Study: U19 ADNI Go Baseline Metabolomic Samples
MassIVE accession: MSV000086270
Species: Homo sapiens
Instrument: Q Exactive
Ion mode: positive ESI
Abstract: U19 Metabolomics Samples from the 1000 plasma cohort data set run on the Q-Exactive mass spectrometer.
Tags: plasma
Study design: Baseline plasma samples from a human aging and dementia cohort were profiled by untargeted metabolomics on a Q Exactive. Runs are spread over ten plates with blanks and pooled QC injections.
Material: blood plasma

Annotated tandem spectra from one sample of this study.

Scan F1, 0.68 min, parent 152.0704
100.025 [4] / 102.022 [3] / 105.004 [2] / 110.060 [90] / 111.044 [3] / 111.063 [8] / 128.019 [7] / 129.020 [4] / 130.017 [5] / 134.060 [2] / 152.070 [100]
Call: [M+H]+ of C8H9NO2: Acetaminophen, CC(=O)Nc1ccc(O)cc1. Class: Phenols. Confidence 0.95.
Ranked candidates for C8H9NO2 [M+H]+: 0.95 Acetaminophen, CC(=O)Nc1ccc(O)cc1; 0.05 none of these

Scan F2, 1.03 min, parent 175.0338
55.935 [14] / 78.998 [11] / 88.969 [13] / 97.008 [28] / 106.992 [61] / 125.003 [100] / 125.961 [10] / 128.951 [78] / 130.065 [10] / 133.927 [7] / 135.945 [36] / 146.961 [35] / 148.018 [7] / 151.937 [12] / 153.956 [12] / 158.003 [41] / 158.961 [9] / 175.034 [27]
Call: Unknown.

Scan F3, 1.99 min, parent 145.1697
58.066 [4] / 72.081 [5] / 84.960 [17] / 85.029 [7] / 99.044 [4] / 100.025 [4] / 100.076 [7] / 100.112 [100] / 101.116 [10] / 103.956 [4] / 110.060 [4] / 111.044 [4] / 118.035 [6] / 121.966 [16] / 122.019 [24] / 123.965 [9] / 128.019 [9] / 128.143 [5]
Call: Likely formula C8H20N2 ([M+H]+, ion C8H21N2+). Class: Organonitrogen compounds. Confidence 0.92.

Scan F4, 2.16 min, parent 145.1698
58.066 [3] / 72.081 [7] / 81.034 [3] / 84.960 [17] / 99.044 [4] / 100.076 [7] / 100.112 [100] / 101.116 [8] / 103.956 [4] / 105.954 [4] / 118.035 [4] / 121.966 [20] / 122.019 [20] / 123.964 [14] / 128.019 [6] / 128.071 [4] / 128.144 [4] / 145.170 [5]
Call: Likely formula C8H20N2 ([M+H]+, ion C8H21N2+). Class: Organonitrogen compounds. Confidence 0.91.
Ranked candidates for C8H20N2 [M+H]+: 0.27 N,N'-diethylbutane-1,4-diamine, CCNCCCCNCC; 0.73 none of these

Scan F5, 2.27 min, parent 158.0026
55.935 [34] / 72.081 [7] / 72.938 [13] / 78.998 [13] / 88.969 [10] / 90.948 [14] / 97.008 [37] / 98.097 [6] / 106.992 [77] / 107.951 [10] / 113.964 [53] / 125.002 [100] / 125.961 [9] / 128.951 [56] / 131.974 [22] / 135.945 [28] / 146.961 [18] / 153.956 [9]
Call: No confident match or formula.

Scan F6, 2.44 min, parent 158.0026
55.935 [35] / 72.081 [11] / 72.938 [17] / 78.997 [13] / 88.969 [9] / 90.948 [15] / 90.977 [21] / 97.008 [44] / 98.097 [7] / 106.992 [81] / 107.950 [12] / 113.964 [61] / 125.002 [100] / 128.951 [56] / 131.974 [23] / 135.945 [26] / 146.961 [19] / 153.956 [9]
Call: Unknown.

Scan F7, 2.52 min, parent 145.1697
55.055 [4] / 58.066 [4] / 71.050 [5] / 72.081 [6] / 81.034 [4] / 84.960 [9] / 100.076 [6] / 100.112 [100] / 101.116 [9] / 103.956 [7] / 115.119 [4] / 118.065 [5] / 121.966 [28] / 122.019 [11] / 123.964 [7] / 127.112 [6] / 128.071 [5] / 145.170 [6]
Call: Likely formula C8H20N2 ([M+H]+, ion C8H21N2+). Class: Organonitrogen compounds. Confidence 0.92.
Ranked candidates for C8H20N2 [M+H]+: 0.27 N,N'-diethylbutane-1,4-diamine, CCNCCCCNCC; 0.73 none of these

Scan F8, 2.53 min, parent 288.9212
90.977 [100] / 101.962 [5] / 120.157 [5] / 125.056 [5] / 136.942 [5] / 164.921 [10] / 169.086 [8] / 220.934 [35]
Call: No confident match or formula.

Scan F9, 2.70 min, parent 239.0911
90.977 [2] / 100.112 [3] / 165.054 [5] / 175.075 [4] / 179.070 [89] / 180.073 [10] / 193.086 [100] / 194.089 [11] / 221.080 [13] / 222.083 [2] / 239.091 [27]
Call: Likely formula C12H14O5 ([M+H]+, ion C12H15O5+). Confidence 0.98.
Ranked candidates for C12H14O5 [M+H]+: 0.20 3-carboxy-4-methyl-5-propylene-2-furanpropanoic acid, CC=Cc1oc(CCC(=O)O)c(C(=O)O)c1C; 0.14 3,4-dimethyl-5-carboxyethyl-2-furanacrylic acid, Cc1c(C=CC(=O)O)oc(CCC(=O)O)c1C; 0.04 CC1=CC(=O)C(CC(=O)O)(CC(=O)O)C(C)=C1; 0.03 CC1=CC=C(C)C(CC(=O)O)(CC(=O)O)C1=O; 0.59 none of these

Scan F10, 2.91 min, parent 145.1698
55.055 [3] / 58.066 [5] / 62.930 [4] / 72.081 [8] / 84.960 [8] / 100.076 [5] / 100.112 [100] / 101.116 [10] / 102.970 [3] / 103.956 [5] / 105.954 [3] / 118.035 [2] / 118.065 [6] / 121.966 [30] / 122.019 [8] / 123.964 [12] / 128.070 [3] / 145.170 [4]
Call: Likely formula C8H20N2 ([M+H]+, ion C8H21N2+). Class: Organonitrogen compounds. Confidence 0.91.
Ranked candidates for C8H20N2 [M+H]+: 0.27 N,N'-diethylbutane-1,4-diamine, CCNCCCCNCC; 0.73 none of these

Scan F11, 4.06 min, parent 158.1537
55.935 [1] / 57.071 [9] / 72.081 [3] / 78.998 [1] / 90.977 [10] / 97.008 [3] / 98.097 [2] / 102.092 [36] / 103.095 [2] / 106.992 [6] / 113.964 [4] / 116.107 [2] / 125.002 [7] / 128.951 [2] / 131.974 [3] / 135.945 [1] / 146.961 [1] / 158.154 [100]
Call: Ion formula C9H20NO+; adduct and structure open. Confidence 1.00.

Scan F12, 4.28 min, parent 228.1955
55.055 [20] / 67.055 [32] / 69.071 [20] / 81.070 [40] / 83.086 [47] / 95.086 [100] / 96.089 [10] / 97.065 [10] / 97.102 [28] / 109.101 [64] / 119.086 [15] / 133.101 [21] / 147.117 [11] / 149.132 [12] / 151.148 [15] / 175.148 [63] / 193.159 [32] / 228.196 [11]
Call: Fragment formulas: 193.159 C13H21O+, 175.148 C13H19+, 109.101 C8H13+, 95.086 C7H11+, 83.086 C6H11+, 81.070 C6H9+. Ion formula C13H26NO2+; adduct and structure open. Class: Fatty Acyls. Confidence 1.00.

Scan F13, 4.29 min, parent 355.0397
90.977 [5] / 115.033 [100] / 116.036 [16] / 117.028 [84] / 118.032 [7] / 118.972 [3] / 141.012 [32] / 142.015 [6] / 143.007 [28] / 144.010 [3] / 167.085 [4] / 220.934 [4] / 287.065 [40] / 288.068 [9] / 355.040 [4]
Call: Not annotated.

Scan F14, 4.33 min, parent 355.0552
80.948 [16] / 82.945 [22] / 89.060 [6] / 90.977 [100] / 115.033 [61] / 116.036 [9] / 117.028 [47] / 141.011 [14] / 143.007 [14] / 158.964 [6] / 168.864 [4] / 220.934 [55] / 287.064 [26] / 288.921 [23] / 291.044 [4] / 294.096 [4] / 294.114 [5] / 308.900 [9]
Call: Unassigned.

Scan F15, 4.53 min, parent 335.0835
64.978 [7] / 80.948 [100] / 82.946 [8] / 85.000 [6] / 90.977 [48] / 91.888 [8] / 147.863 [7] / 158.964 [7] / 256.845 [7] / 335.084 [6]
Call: Not annotated.

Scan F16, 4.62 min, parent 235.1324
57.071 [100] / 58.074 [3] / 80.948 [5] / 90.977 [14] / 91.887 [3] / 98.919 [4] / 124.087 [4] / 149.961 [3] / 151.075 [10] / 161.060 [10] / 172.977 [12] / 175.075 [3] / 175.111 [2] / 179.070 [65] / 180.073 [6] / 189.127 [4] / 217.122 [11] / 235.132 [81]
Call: Likely formula C14H18O3 ([M+H]+, ion C14H19O3+). Confidence 0.96.
Ranked candidates for C14H18O3 [M+H]+: 0.09 7-tert-butyl-5,8-dihydroxy-3,4-dihydro-2H-naphthalen-1-one, CC(C)(C)c1cc(O)c2c(c1O)C(=O)CCC2; 0.04 1-(3-acetyl-5-tert-butyl-2-hydroxyphenyl)ethanone, CC(=O)c1cc(C(C)(C)C)cc(C(C)=O)c1O; 0.04 CC(C)(C)c1cc(C(=O)O)c(O)c2c1CCC2; 0.83 none of these

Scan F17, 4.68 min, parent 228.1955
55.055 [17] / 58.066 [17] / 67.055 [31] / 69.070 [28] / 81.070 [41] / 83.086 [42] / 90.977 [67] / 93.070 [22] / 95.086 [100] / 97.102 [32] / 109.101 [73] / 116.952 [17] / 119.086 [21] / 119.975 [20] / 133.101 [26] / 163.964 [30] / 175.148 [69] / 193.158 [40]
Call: Assigned ions: 175.148 C13H19+, 109.101 C8H13+, 95.086 C7H11+. Ion formula C13H26NO2+; adduct and structure open. Confidence 1.00.

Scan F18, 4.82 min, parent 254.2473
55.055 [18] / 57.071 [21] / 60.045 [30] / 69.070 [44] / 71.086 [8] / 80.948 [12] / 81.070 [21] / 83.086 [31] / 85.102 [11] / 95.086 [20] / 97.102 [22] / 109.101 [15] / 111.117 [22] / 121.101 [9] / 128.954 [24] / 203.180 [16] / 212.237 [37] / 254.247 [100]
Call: Ion formula C16H32NO+; adduct and structure open. Confidence 1.00.
Ranked candidates: 0.12 N-[(Z)-tetradec-9-enyl]acetamide, CCCCC=CCCCCCCCCNC(C)=O as [M+H]+; 0.07 N-(3-hydroxytetradecan-2-yl)acetamide, CCCCCCCCCCCC(O)C(C)NC(C)=O as [M+H-H2O]+; 0.81 none of these

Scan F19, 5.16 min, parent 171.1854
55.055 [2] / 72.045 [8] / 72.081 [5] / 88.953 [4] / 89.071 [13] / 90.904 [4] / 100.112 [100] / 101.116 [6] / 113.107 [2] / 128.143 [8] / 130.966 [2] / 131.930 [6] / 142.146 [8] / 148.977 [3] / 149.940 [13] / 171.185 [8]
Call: Likely formula C10H22N2 ([M+H]+, ion C10H23N2+). Confidence 0.90.

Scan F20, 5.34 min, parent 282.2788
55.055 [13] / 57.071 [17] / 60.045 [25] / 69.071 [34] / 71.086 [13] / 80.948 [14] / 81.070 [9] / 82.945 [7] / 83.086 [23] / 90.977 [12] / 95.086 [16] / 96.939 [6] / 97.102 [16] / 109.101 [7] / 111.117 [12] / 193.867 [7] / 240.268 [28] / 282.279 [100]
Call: Ion formula C18H36NO+; adduct and structure open. Confidence 1.00.
Ranked candidates: 0.44 N-[(E)-hexadec-2-enyl]acetamide, CCCCCCCCCCCCCC=CCNC(C)=O as [M+H]+; 0.08 N-[(2S,3R)-3-hydroxyhexadecan-2-yl]acetamide, CCCCCCCCCCCCCC(O)C(C)NC(C)=O as [M+H-H2O]+; 0.48 none of these

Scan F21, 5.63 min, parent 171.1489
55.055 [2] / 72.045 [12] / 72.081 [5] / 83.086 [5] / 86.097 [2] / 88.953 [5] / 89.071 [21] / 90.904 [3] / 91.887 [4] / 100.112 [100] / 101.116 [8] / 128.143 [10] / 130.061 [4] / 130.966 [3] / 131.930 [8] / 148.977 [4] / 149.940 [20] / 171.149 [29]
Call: Likely formula C9H18N2O ([M+H]+, ion C9H19N2O+). Confidence 0.90.
Ranked candidates for C9H18N2O [M+H]+: 0.21 2-amino-N-cyclohexylpropanamide, CC(N)C(=O)NC1CCCCC1; 0.79 none of these

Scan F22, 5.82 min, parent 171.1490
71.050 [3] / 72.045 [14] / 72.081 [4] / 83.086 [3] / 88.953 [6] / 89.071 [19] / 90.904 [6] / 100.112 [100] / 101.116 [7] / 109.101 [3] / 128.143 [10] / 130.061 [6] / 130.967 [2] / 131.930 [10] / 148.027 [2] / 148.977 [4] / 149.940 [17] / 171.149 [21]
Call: Likely formula C9H18N2O ([M+H]+, ion C9H19N2O+). Confidence 0.90.
Ranked candidates for C9H18N2O [M+H]+: 0.21 2-amino-N-cyclohexylpropanamide, CC(N)C(=O)NC1CCCCC1; 0.79 none of these

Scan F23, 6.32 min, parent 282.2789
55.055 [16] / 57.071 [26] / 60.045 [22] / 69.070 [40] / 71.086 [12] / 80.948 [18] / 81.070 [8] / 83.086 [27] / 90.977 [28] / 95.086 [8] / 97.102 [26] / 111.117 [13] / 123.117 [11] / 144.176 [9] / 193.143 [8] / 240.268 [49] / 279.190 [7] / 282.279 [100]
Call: Ion formula C18H36NO+; adduct and structure open. Confidence 1.00.
Ranked candidates: 0.44 N-[(E)-hexadec-2-enyl]acetamide, CCCCCCCCCCCCCC=CCNC(C)=O as [M+H]+; 0.08 N-[(2S,3R)-3-hydroxyhexadecan-2-yl]acetamide, CCCCCCCCCCCCCC(O)C(C)NC(C)=O as [M+H-H2O]+; 0.48 none of these

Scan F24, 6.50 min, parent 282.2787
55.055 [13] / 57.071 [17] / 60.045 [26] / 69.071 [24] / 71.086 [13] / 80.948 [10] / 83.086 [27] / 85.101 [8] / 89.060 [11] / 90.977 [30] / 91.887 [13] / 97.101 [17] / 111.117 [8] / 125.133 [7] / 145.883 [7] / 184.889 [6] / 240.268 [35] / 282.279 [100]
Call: Fragments: 240.268 C16H34N+, 83.086 C6H11+, 60.045 C2H6NO+. Ion formula C18H36NO+; adduct and structure open. Confidence 1.00.

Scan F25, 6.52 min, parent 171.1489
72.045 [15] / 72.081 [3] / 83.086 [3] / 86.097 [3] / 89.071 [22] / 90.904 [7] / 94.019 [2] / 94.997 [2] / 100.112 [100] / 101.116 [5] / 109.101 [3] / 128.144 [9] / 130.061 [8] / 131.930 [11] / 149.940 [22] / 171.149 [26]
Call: Peaks explained: 128.144 C8H18N+, 100.112 C6H14N+, 89.071 C3H9N2O+, 72.045 C3H6NO+. Likely formula C9H18N2O ([M+H]+, ion C9H19N2O+). Confidence 0.90.
Ranked candidates for C9H18N2O [M+H]+: 0.21 2-amino-N-cyclohexylpropanamide, CC(N)C(=O)NC1CCCCC1; 0.79 none of these

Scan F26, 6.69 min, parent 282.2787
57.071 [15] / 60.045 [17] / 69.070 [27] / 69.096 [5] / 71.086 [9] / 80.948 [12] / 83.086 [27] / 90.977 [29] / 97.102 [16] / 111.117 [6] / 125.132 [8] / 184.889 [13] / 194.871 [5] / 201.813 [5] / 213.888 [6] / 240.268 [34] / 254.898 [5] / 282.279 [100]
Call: Ion formula C18H36NO+; adduct and structure open. Confidence 1.00.

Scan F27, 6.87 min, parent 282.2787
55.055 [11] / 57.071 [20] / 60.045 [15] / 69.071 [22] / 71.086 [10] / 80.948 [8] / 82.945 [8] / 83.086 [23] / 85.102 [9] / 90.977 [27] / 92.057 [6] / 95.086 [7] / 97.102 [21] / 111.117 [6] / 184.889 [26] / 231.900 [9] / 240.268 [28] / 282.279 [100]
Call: Ion formula C18H36NO+; adduct and structure open. Confidence 1.00.

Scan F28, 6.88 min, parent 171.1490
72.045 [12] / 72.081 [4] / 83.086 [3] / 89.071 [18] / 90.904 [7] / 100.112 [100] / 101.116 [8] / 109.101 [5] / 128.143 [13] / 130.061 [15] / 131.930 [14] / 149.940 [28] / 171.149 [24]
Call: Assigned ions: 128.143 C8H18N+, 100.112 C6H14N+, 89.071 C3H9N2O+, 72.045 C3H6NO+. Likely formula C9H18N2O ([M+H]+, ion C9H19N2O+). Confidence 0.90.
Ranked candidates for C9H18N2O [M+H]+: 0.21 2-amino-N-cyclohexylpropanamide, CC(N)C(=O)NC1CCCCC1; 0.79 none of these

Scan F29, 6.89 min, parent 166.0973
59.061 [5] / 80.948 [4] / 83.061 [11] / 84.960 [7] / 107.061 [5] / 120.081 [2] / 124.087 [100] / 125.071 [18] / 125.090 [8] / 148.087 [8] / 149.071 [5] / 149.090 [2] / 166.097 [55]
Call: Assigned ions: 148.087 C8H10N3+, 125.071 C6H9N2O+, 124.087 C6H10N3+, 83.061 C4H7N2+. Likely formula C8H11N3O ([M+H]+, ion C8H12N3O+). Class: Organonitrogen compounds. Confidence 0.96.
Ranked candidates for C8H11N3O [M+H]+: 0.05 N-(4,6-dimethylpyrimidin-2-yl)acetamide, CC(=O)Nc1nc(C)cc(C)n1; 0.05 N-(2,5-dimethylpyrimidin-4-yl)acetamide, CC(=O)Nc1nc(C)ncc1C (in silico); 0.90 none of these
